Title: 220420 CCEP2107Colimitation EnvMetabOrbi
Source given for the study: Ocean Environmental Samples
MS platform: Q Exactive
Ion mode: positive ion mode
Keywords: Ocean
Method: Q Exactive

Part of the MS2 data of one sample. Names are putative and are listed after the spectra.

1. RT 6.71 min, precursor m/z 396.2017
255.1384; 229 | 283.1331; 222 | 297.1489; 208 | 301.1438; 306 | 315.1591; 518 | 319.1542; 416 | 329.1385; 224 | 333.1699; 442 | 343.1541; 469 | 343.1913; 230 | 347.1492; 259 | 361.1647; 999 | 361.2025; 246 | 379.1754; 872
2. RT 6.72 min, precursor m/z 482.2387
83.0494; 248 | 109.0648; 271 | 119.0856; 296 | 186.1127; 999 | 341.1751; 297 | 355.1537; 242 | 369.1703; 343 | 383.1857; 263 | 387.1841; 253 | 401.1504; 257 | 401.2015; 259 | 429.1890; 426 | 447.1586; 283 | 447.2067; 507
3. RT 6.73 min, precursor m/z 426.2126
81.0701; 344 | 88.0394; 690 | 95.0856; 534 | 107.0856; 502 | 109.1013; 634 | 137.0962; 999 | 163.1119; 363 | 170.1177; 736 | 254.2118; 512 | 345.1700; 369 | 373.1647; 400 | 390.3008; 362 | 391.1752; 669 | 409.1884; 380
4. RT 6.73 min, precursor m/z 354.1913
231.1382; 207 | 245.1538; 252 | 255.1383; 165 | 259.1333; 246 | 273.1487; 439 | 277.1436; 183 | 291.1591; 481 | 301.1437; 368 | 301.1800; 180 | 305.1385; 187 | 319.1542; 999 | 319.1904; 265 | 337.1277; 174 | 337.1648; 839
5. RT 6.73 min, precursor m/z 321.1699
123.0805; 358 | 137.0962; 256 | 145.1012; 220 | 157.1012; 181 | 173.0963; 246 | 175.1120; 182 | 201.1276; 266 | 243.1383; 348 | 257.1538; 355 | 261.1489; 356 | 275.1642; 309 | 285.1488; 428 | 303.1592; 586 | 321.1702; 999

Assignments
1 (396.2017): Likely formula C20H26O7 ([M+NH4]+, ion C20H30NO7+).
Peak formulas, by exact mass: 255.1384: C17H19O2+ | 283.1331: C18H19O3+ | 297.1489: C19H21O3+ (CH9NO4 lost) | 301.1438: C18H21O4+ (C2H9NO3 lost) | 315.1591: C19H23O4+ (CH7NO3 lost) | 319.1542: C18H23O5+ (C2H7NO2 lost) | 329.1385: C19H21O5+ (CH9NO2 lost) | 333.1699: C19H25O5+ (CH5NO2 lost) | 343.1541: C20H23O5+ (2 H2O + NH3 lost) | 347.1492: C19H23O6+ (CH7NO lost) | 361.1647: C20H25O6+ (H2O + NH3 lost) | 379.1754: C20H27O7+ (NH3 lost)
2 (482.2387): Ion formula C24H36NO9+; adduct and structure open.
Peak formulas, by exact mass: 83.0494: C5H7O+ | 109.0648: C7H9O+ | 119.0856: C9H11+ | 186.1127: C9H16NO3+ | 341.1751: C21H25O4+ | 355.1537: C21H23O5+ | 369.1703: C22H25O5+ | 383.1857: C23H27O5+ (CH9NO4 lost)
3 (426.2126): Ion formula C21H32NO8+; adduct and structure open.
Peak formulas, by exact mass: 81.0701: C6H9+ | 95.0856: C7H11+ | 107.0856: C8H11+ | 109.1013: C8H13+ | 137.0962: C9H13O+ | 163.1119: C11H15O+ | 170.1177: C9H16NO2+ | 254.2118: C15H28NO2+ | 345.1700: C20H25O5+ (CH7NO3 lost) | 373.1647: C21H25O6+ (2 H2O + NH3 lost) | 391.1752: C21H27O7+ (H2O + NH3 lost)
4 (354.1913): Likely formula C18H24O6 ([M+NH4]+, ion C18H28NO6+).
Peak formulas, by exact mass: 231.1382: C15H19O2+ | 245.1538: C16H21O2+ | 255.1383: C17H19O2+ (CH9NO4 lost) | 259.1333: C16H19O3+ (C2H9NO3 lost) | 273.1487: C17H21O3+ (CH7NO3 lost) | 277.1436: C16H21O4+ (C2H7NO2 lost) | 291.1591: C17H23O4+ (CH5NO2 lost) | 301.1437: C18H21O4+ (2 H2O + NH3 lost) | 305.1385: C17H21O5+ (CH7NO lost) | 319.1542: C18H23O5+ (H2O + NH3 lost) | 337.1648: C18H25O6+ (NH3 lost)
5 (321.1699): Ion formula C18H25O5+; adduct and structure open.
Peak formulas, by exact mass: 123.0805: C8H11O+ | 137.0962: C9H13O+ | 157.1012: C12H13+ | 173.0963: C12H13O+ | 175.1120: C12H15O+ | 201.1276: C14H17O+ | 243.1383: C16H19O2+ (C2H6O3 lost) | 257.1538: C17H21O2+ (CH2O2 + H2O lost) | 261.1489: C16H21O3+ (C2H4O2 lost) | 275.1642: C17H23O3+ (CH2O2 lost) | 285.1488: C18H21O3+ (2 H2O lost) | 303.1592: C18H23O4+ (H2O lost) | 321.1702: C18H25O5+ precursor
